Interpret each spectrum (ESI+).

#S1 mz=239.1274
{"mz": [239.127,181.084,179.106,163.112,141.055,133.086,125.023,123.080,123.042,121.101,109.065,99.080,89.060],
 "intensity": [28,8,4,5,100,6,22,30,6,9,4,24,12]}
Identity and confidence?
Ion C13H19O4+, likely [M+H]+ of C13H18O4; structure open. Confidence 0.98. Eluted at 409 s.
Peak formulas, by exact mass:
89.060: C4H9O2+
99.080: C6H11O+
109.065: C7H9O+
121.101: C9H13+
123.080: C8H11O+
125.023: C6H5O3+
133.086: C6H13O3+
141.055: C7H9O3+ loss of C6H10O
163.112: C11H15O+ loss of C2H4O3
179.106: C11H15O2+ loss of C2H4O2
239.127: precursor

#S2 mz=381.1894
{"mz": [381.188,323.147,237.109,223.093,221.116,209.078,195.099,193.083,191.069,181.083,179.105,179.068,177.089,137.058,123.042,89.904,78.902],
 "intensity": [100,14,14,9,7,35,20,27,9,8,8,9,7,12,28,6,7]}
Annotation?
Ion C18H30NaO7+, likely [M+Na]+ of C18H30O7; structure open. Confidence 0.92. Eluted at 425 s.
Peak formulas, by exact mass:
123.042: C5H8NaO2+
137.058: C6H10NaO2+
177.089: C9H14NaO2+
179.068: C8H12NaO3+
179.105: C9H16NaO2+
181.083: C8H14NaO3+
191.069: C9H12NaO3+
193.083: C9H14NaO3+
195.099: C9H16NaO3+
209.078: C9H14NaO4+
223.093: C10H16NaO4+
323.147: C15H24NaO6+ loss of C3H6O
381.188: precursor

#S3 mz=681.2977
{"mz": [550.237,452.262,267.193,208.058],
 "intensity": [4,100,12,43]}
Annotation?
Unassigned. Eluted at 423 s.

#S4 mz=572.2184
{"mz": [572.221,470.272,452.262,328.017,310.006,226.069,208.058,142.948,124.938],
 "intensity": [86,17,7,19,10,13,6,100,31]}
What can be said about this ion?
Unknown. Eluted at 444 s.

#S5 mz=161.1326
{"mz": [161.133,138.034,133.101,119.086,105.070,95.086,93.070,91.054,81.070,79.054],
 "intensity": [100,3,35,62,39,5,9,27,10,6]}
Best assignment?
The ion is C12H17+. Confidence 0.99. Eluted at 435 s.
Peak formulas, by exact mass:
79.054: C6H7+ loss of C6H10
81.070: C6H9+ loss of C6H8
91.054: C7H7+ loss of C5H10
93.070: C7H9+ loss of C5H8
95.086: C7H11+ loss of C5H6
105.070: C8H9+ loss of C4H8
119.086: C9H11+ loss of C3H6
133.101: C10H13+ loss of C2H4
161.133: precursor

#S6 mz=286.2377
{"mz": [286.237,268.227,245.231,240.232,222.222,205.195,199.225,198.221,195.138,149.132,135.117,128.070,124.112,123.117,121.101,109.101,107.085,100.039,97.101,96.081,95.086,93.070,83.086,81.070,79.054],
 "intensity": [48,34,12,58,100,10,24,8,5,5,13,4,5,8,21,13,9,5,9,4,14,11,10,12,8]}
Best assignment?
Ion C16H32NO3+, likely [M+H]+ of C16H31NO3; structure open. Confidence 0.91. Eluted at 446 s.
Peak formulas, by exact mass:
79.054: C6H7+
81.070: C6H9+
83.086: C6H11+
93.070: C7H9+
95.086: C7H11+
96.081: C6H10N+
97.101: C7H13+
100.039: C4H6NO2+
107.085: C8H11+
109.101: C8H13+
121.101: C9H13+
123.117: C9H15+
124.112: C8H14N+
128.070: C6H10NO2+
135.117: C10H15+
149.132: C11H17+
198.221: C13H28N+ loss of C3H4O3
205.195: C15H25+ loss of CH7NO3
222.222: C15H28N+ loss of CH2O2 + H2O
240.232: C15H30NO+ loss of CH2O2
268.227: C16H30NO2+ loss of H2O
286.237: precursor

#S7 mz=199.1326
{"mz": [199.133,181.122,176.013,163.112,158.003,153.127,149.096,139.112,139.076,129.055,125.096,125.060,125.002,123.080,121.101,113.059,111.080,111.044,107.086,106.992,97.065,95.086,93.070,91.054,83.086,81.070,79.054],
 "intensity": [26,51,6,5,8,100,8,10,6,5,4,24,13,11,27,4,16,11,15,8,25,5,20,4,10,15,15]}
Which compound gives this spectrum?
The ion is C11H19O3+. Confidence 1.00. Eluted at 434 s.
Peak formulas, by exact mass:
79.054: C6H7+
81.070: C6H9+
83.086: C6H11+
91.054: C7H7+
93.070: C7H9+
95.086: C7H11+
97.065: C6H9O+
107.086: C8H11+ loss of C3H8O3
111.044: C6H7O2+ loss of C5H12O
111.080: C7H11O+ loss of C4H8O2
113.059: C6H9O2+ loss of C5H10O
121.101: C9H13+ loss of C2H6O3
123.080: C8H11O+ loss of C3H8O2
125.060: C7H9O2+ loss of C4H10O
125.096: C8H13O+ loss of C3H6O2
129.055: C6H9O3+ loss of C5H10
139.076: C8H11O2+ loss of C3H8O
139.112: C9H15O+ loss of C2H4O2
149.096: C10H13O+ loss of CH6O2
153.127: C10H17O+ loss of CH2O2
163.112: C11H15O+ loss of 2 H2O
181.122: C11H17O2+ loss of H2O
199.133: precursor

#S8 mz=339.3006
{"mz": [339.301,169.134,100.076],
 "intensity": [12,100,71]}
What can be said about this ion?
The ion is C20H39N2O2+. Confidence 0.98. Eluted at 419 s.
Peak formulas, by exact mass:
100.076: C5H10NO+
169.134: C9H17N2O+
339.301: precursor

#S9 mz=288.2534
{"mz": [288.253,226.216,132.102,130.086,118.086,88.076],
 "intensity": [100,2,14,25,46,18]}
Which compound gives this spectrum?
The ion is C16H34NO3+. Confidence 0.98. Eluted at 410 s.
Peak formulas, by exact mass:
88.076: C4H10NO+
118.086: C5H12NO2+
130.086: C6H12NO2+
132.102: C6H14NO2+
226.216: C14H28NO+ loss of C2H6O2
288.253: precursor

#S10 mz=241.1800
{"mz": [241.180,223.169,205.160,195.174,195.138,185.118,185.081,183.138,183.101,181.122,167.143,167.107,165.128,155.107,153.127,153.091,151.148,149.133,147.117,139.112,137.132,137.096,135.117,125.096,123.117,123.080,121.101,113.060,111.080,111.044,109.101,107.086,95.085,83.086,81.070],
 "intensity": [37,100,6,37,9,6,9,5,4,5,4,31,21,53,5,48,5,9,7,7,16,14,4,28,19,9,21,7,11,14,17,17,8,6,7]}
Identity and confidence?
Ion C14H25O3+, likely [M+H]+ of C14H24O3; structure open. Confidence 0.87. Eluted at 420 s.
Peak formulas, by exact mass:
81.070: C6H9+
83.086: C6H11+
95.085: C7H11+
107.086: C8H11+
109.101: C8H13+
111.044: C6H7O2+
111.080: C7H11O+
113.060: C6H9O2+
121.101: C9H13+
123.080: C8H11O+
123.117: C9H15+
125.096: C8H13O+
135.117: C10H15+
137.096: C9H13O+
137.132: C10H17+
139.112: C9H15O+
147.117: C11H15+ loss of C3H10O3
149.133: C11H17+ loss of C3H8O3
151.148: C11H19+ loss of C3H6O3
153.091: C9H13O2+ loss of C5H12O
153.127: C10H17O+ loss of C4H8O2
155.107: C9H15O2+ loss of C5H10O
165.128: C11H17O+ loss of C3H8O2
167.107: C10H15O2+ loss of C4H10O
167.143: C11H19O+ loss of C3H6O2
181.122: C11H17O2+ loss of C3H8O
183.101: C10H15O3+ loss of C4H10
183.138: C11H19O2+ loss of C3H6O
185.118: C10H17O3+ loss of C4H8
195.138: C12H19O2+ loss of C2H6O
195.174: C13H23O+ loss of CH2O2
223.169: C14H23O2+ loss of H2O
241.180: precursor

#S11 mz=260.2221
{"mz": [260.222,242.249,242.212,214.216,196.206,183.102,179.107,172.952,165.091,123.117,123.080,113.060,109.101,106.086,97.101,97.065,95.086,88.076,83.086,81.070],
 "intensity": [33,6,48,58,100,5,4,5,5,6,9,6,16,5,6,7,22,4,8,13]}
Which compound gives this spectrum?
The ion is C14H30NO3+. Likely class: Carboxylic acids and derivatives. Confidence 1.00. Eluted at 413 s.
Peak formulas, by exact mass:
81.070: C6H9+
83.086: C6H11+
88.076: C4H10NO+
95.086: C7H11+
97.065: C6H9O+
97.101: C7H13+
106.086: C4H12NO2+
109.101: C8H13+
113.060: C6H9O2+
123.080: C8H11O+
123.117: C9H15+
196.206: C13H26N+ loss of CH2O2 + H2O
214.216: C13H28NO+ loss of CH2O2
242.212: C14H28NO2+ loss of H2O
260.222: precursor

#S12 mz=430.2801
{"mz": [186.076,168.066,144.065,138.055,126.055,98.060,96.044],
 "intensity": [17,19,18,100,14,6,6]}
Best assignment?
The ion is C22H40NO7+. Confidence 0.99. Eluted at 439 s.
Peak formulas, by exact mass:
96.044: C5H6NO+
98.060: C5H8NO+
126.055: C6H8NO2+
138.055: C7H8NO2+
144.065: C6H10NO3+
168.066: C8H10NO3+
186.076: C8H12NO4+

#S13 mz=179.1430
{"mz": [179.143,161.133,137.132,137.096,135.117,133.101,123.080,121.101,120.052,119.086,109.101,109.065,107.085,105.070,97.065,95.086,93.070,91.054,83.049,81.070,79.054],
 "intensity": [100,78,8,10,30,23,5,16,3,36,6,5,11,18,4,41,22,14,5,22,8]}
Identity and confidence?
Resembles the [M+H-2H2O]+ spectrum of 10-Hydroxydecanoic acid (O=C(O)CCCCCCCCCO, m/z 153.1274); the precursor differs by +C2H2. That gives C12H19O+. Probably C2H2 more (two carbons and a double bond); the site is not known. Eluted at 434 s.
Peak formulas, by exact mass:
79.054: C6H7+
81.070: C6H9+ loss of C6H10O
83.049: C5H7O+ loss of C7H12
91.054: C7H7+ loss of C5H12O
93.070: C7H9+ loss of C5H10O
95.086: C7H11+ loss of C5H8O
97.065: C6H9O+ loss of C6H10
105.070: C8H9+ loss of C4H10O
107.085: C8H11+ loss of C4H8O
109.065: C7H9O+ loss of C5H10
109.101: C8H13+ loss of C4H6O
119.086: C9H11+ loss of C3H8O
121.101: C9H13+ loss of C3H6O
123.080: C8H11O+ loss of C4H8
133.101: C10H13+ loss of C2H6O
135.117: C10H15+ loss of C2H4O
137.096: C9H13O+ loss of C3H6
137.132: C10H17+ loss of C2H2O
161.133: C12H17+ loss of H2O
179.143: precursor

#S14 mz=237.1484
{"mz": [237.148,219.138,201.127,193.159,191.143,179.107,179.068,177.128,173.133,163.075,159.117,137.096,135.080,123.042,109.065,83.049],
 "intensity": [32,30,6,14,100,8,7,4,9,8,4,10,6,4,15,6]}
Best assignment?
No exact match. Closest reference: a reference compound, CC(C(=O)O)=C1CCC2(C)CCC(O)C(C)C2C1=O ([M+H]+ 267.1591), shifted by -30.0106 (-CH2O). So [M+H]+ of C14H20O3. The link is tentative. Eluted at 415 s.
Peak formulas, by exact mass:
83.049: C5H7O+
109.065: C7H9O+
137.096: C9H13O+
159.117: C12H15+ loss of C2H6O3
173.133: C13H17+ loss of CH2O2 + H2O
177.128: C12H17O+ loss of C2H4O2
191.143: C13H19O+ loss of CH2O2
193.159: C13H21O+ loss of CO2
201.127: C14H17O+ loss of 2 H2O
219.138: C14H19O2+ loss of H2O
237.148: precursor

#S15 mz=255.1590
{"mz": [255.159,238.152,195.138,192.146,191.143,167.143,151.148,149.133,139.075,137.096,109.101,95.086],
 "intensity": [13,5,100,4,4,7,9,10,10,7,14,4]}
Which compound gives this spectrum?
The ion is C14H23O4+. Confidence 0.99. Eluted at 416 s.
Peak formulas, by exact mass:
95.086: C7H11+
109.101: C8H13+
137.096: C9H13O+
139.075: C8H11O2+
149.133: C11H17+
151.148: C11H19+
167.143: C11H19O+ loss of C3H4O3
191.143: C13H19O+ loss of CH2O2 + H2O
195.138: C12H19O2+ loss of C2H4O2
255.159: precursor

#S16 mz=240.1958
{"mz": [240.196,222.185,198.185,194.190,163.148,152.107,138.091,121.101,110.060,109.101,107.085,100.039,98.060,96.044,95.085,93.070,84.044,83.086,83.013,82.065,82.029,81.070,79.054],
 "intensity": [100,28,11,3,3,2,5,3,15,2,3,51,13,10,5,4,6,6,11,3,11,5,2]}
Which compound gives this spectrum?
The ion is C14H26NO2+. Confidence 0.99. Eluted at 448 s.
Peak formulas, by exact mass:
79.054: C6H7+
81.070: C6H9+
82.029: C4H4NO+
82.065: C5H8N+
83.013: C4H3O2+
83.086: C6H11+
84.044: C4H6NO+
93.070: C7H9+
95.085: C7H11+
96.044: C5H6NO+
98.060: C5H8NO+
100.039: C4H6NO2+
107.085: C8H11+
109.101: C8H13+
110.060: C6H8NO+
121.101: C9H13+
138.091: C8H12NO+
152.107: C9H14NO+ loss of C5H12O
163.148: C12H19+ loss of C2H7NO2
194.190: C13H24N+ loss of CH2O2
198.185: C12H24NO+ loss of C2H2O
222.185: C14H24NO+ loss of H2O
240.196: precursor

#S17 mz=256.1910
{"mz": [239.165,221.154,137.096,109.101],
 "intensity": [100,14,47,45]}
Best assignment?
The ion is C14H26NO3+. Confidence 1.00. Eluted at 433 s.
Peak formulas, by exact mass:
109.101: C8H13+
137.096: C9H13O+
221.154: C14H21O2+ loss of H2O + NH3
239.165: C14H23O3+ loss of NH3

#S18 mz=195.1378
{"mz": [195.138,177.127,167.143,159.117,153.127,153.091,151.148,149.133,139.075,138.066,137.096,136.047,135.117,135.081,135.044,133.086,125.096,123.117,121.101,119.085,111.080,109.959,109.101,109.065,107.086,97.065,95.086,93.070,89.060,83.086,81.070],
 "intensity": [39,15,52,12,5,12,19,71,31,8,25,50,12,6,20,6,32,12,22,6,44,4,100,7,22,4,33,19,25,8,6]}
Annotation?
The ion is C12H19O2+. Confidence 1.00. Eluted at 414 s.
Peak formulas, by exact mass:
81.070: C6H9+
83.086: C6H11+
93.070: C7H9+
95.086: C7H11+
97.065: C6H9O+ loss of C6H10O
107.086: C8H11+ loss of C4H8O2
109.065: C7H9O+ loss of C5H10O
109.101: C8H13+ loss of C4H6O2
111.080: C7H11O+ loss of C5H8O
119.085: C9H11+ loss of C3H8O2
121.101: C9H13+ loss of C3H6O2
123.117: C9H15+ loss of C3H4O2
125.096: C8H13O+ loss of C4H6O
135.081: C9H11O+ loss of C3H8O
135.117: C10H15+ loss of C2H4O2
137.096: C9H13O+ loss of C3H6O
139.075: C8H11O2+ loss of C4H8
149.133: C11H17+ loss of CH2O2
151.148: C11H19+ loss of CO2
153.091: C9H13O2+ loss of C3H6
153.127: C10H17O+ loss of C2H2O
159.117: C12H15+ loss of 2 H2O
167.143: C11H19O+ loss of CO
177.127: C12H17O+ loss of H2O
195.138: precursor

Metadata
Species: Escherichia coli
Acquired on: Q Exactive
Preparation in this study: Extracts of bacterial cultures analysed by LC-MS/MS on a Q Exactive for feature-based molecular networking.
Sample metadata: strain: Nissle
Study: LC-MS viewer Example Data E. coli Nissel
MassIVE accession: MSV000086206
